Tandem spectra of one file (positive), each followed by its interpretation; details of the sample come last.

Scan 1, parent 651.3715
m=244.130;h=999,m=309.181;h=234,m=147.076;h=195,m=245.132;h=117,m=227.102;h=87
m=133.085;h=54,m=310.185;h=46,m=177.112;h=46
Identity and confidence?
The ion is C31H51N6O9+. Estimated probability 0.95. RT 413 s.
Peak assignments: 244.130 = C10H18N3O4+; 227.102 = C10H15N2O4+; 147.076 = C5H11N2O3+

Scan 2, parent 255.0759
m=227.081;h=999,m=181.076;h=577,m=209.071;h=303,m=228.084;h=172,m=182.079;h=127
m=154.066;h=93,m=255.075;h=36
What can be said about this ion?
The ion is C14H11N2O3+. Estimated probability 1.00. RT 420 s.
Peak assignments: 255.075 = precursor; 227.081 = C13H11N2O2+; 209.071 = C13H9N2O+; 181.076 = C12H9N2+; 154.066 = C11H8N+

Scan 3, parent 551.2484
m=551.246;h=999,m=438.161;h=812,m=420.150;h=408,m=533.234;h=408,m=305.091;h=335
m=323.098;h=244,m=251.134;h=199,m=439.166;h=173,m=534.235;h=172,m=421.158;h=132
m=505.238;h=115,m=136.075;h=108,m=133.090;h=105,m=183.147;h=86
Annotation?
Formula C30H32F2N4O4 ([M+H]+), rings plus double bonds: 16. No structure assigned. RT 389 s.
Peak assignments: 551.246 = precursor; 533.234 = C30H31F2N4O3+; 505.238 = C29H32FN3O4+•; 421.158 = C24H22FN2O4+; 323.098 = C19H13F2N2O+; 305.091 = C18H13N2O3+; 136.075 = C8H10NO+

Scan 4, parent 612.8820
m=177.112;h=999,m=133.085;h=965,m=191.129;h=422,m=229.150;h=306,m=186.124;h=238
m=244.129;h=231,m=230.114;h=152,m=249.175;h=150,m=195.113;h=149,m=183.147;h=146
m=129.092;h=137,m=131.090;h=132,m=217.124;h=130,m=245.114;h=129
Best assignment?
Unassigned. RT 402 s.

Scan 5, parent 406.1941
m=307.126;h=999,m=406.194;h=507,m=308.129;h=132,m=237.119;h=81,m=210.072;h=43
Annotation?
Likely formula C18H29N3O6 ([M+Na]+, ion C18H29N3NaO6+). Estimated probability 0.99. RT 387 s.
Peak assignments: 406.194 = precursor; 307.126 = C13H20N2NaO5+; 210.072 = C5H12N3O6+

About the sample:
Species: Cutibacterium acnes
Mass spectrometer: maXis
This injection: setting: anaerobic; strain: KPA171202; medium: BHI with XAD16; treatment: monoculture; extract: methanol-water (4:1); method: C18 reversed phase, maXis Q-TOF, ESI positive; material: culture XAD16 extract
Title: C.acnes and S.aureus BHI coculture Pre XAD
